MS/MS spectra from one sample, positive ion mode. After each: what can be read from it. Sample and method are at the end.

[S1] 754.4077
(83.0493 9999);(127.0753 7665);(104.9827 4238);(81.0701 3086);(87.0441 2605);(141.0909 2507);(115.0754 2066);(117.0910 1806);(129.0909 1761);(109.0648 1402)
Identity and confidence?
C45H60N3O3S2+ fits the precursor and fragments; [M+H]+ of C45H59N3O3S2. Structure not assigned. RT = 7.5 min.
Annotated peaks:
- 81.0701 C6H9+
- 83.0493 C5H7O+
- 87.0441 C4H7O2+
- 104.9827 C3H5S2+
- 109.0648 C7H9O+
- 115.0754 C6H11O2+
- 117.0910 C6H13O2+
- 127.0753 C7H11O2+
- 129.0909 C7H13O2+
- 141.0909 C8H13O2+

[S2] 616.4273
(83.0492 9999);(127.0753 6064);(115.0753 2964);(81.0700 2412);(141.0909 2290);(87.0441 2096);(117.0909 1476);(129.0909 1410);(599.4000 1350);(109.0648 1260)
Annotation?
Likely formula C29H58O12 ([M+NH4]+, ion C29H62NO12+). RT = 7.6 min.
Annotated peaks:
- 81.0700 C6H9+
- 83.0492 C5H7O+
- 87.0441 C4H7O2+
- 109.0648 C7H9O+
- 115.0753 C6H11O2+
- 117.0909 C6H13O2+
- 127.0753 C7H11O2+
- 129.0909 C7H13O2+
- 141.0909 C8H13O2+
- 599.4000 C29H59O12+ (loss of NH3)

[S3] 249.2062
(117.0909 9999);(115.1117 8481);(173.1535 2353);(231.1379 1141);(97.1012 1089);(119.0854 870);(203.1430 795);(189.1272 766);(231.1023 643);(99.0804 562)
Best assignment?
Likely formula C13H28O4 ([M+H]+, ion C13H29O4+). RT = 8.0 min.
Annotated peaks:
- 97.1012 C7H13+ (loss of C6H16O4)
- 99.0804 C6H11O+ (loss of C7H18O3)
- 115.1117 C7H15O+ (loss of C6H14O3)
- 117.0909 C6H13O2+ (loss of C7H16O2)
- 119.0854 C9H11+ (loss of C4H18O4)
- 173.1535 C10H21O2+ (loss of C3H8O2)

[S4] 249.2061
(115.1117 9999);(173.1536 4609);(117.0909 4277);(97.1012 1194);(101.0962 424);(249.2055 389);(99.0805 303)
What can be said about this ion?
The ion is C13H29O4+. Likely class: Organooxygen compounds. RT = 8.1 min.
Annotated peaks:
- 97.1012 C7H13+ (loss of C6H16O4)
- 101.0962 C6H13O+ (loss of C7H16O3)
- 115.1117 C7H15O+ (loss of C6H14O3)
- 117.0909 C6H13O2+ (loss of C7H16O2)
- 173.1536 C10H21O2+ (loss of C3H8O2)
- 249.2055 precursor

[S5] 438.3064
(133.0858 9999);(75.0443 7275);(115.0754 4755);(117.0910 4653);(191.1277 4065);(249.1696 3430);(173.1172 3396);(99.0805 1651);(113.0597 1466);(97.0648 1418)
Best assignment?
Likely formula C21H40O8 ([M+NH4]+, ion C21H44NO8+). RT = 8.2 min.
Annotated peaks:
- 75.0443 C3H7O2+
- 97.0648 C6H9O+
- 99.0805 C6H11O+
- 113.0597 C6H9O2+
- 115.0754 C6H11O2+
- 117.0910 C6H13O2+
- 133.0858 C6H13O3+
- 173.1172 C9H17O3+
- 191.1277 C9H19O4+
- 249.1696 C12H25O5+ (loss of C9H19NO3)

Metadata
Source given for the study: environmental samples
Instrument: Q Exactive
Preparation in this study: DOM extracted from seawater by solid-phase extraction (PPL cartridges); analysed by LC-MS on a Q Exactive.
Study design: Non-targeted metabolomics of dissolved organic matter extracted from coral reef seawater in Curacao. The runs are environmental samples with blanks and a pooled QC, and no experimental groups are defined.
Method: Q Exactive LC-MS
Extract: solid-phase extraction (PPL)
Setting: coral reef
Material: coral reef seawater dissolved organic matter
Dataset: DOM - Curacao Coral Reef
Tags: DOM, Coral Reef, Curacao, non-targted Metabolomics
